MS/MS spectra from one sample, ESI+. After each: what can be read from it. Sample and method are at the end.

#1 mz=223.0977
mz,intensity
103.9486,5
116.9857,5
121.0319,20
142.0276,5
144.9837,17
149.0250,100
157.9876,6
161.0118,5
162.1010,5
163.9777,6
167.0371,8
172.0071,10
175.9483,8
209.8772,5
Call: C12H15O4+; most likely C12H14O4 as [M+H]+. No structure assigned. Likely class: Benzene and substituted derivatives. (p = 0.90). Observed at 186 s.
Ranked candidates for C12H14O4 [M+H]+: 0.08 Monobutyl phthalate, CCCCOC(=O)c1ccccc1C(=O)O; 0.06 Diethyl phthalate, CCOC(=O)c1ccccc1C(=O)OCC; 0.86 something else
Peaks: 149.0250 = C8H5O3+ (C4H10O lost)

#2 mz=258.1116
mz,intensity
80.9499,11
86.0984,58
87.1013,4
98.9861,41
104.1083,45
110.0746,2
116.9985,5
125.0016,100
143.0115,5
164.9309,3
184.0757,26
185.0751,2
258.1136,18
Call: [M]+ of Glycero-3-phosphocholine (C8H21NO6P); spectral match. C[N+](C)(C)CCOP(=O)(O)OCC(O)CO. Observed at 21 s.
Peaks: 104.1083 = C5H14NO+

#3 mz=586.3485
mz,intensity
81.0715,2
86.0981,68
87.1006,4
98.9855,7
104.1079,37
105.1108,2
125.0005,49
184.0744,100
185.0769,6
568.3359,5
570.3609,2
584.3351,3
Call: Lipid PC 22:4 (C30H52NO8P, [M+H]+); chains and positions are not fixed. (p = 0.93). Observed at 186 s.
Peaks: 86.0981 = C5H12N+; 98.9855 = H4O4P+; 104.1079 = C5H14NO+; 125.0005 = C2H6O4P+; 568.3359 = C30H51NO7P+ (H2O lost)

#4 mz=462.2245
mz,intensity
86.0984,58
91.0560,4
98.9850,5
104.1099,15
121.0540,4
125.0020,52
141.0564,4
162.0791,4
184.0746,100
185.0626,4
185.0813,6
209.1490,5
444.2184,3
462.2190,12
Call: Ion formula C19H38NNaO8P+; adduct and structure open. Likely class: Glycerophospholipids. Another ion of the same compound would help confirm this. (p = 0.98). Observed at 150 s.
Peaks: 185.0813 = C9H13O4+; 462.2190 = C19H38NNaO8P+ precursor

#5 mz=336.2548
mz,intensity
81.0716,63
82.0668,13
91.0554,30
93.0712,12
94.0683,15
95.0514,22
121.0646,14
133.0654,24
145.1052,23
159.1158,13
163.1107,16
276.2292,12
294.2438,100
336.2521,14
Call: Ion formula C20H34NO3+; adduct and structure open. (p = 0.91). Observed at 215 s.
Peaks: 81.0716 = C6H9+; 91.0554 = C7H7+; 93.0712 = C7H9+; 121.0646 = C8H9O+; 133.0654 = C9H9O+; 159.1158 = C12H15+; 163.1107 = C11H15O+; 294.2438 = C18H32NO2+ (C2H2O lost); 336.2521 = C20H34NO3+ precursor

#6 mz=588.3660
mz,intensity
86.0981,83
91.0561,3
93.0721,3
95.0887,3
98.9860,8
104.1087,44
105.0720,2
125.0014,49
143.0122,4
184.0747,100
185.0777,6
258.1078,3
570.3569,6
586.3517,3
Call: Lipid PC 22:3 (C30H54NO8P, [M+H]+); chains and positions are not fixed. (p = 0.92). Observed at 193 s.
Peaks: 86.0981 = C5H12N+; 104.1087 = C5H14NO+; 125.0014 = C2H6O4P+; 570.3569 = C30H53NO7P+ (H2O lost)

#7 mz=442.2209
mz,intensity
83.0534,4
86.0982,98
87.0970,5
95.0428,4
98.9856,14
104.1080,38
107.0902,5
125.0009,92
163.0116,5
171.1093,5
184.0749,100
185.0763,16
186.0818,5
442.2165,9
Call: C18H37NO9P+; most likely C18H36NO9P as [M+H]+. No structure assigned. (p = 0.95). Observed at 148 s.
Peaks: 98.9856 = H4O4P+; 104.1080 = C5H14NO+; 125.0009 = C2H6O4P+; 442.2165 = C18H37NO9P+ precursor

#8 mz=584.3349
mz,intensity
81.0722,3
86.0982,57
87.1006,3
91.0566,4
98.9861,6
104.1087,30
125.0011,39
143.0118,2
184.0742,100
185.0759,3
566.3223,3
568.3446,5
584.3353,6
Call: Ion formula C28H52NNaO8P+; adduct and structure open. Another ion of the same compound would help confirm this. (p = 0.95). Observed at 185 s.
Peaks: 104.1087 = C5H14NO+; 584.3353 = C28H52NNaO8P+ precursor

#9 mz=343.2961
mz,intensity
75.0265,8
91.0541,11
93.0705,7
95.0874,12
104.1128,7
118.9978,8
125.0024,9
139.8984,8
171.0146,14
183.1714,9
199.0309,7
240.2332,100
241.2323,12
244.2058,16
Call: Ion formula C19H39N2O3+; adduct and structure open. Likely class: Carboxylic acids and derivatives. (p = 0.97). Observed at 176 s.
Peaks: 91.0541 = C7H7+; 93.0705 = C7H9+; 240.2332 = C15H30NO+; 244.2058 = C17H26N+ (C2H13NO3 lost)

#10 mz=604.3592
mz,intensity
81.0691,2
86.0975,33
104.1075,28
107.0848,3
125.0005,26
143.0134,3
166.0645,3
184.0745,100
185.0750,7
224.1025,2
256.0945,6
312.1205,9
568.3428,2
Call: Ion formula C30H55NO9P+; adduct and structure open. (p = 0.93). Observed at 197 s.
Peaks: 86.0975 = C5H12N+; 104.1075 = C5H14NO+; 125.0005 = C2H6O4P+

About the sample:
Listed for the study as a whole: Mus musculus, Trypanosoma cruzi
Mass spectrometer: maXis
Project: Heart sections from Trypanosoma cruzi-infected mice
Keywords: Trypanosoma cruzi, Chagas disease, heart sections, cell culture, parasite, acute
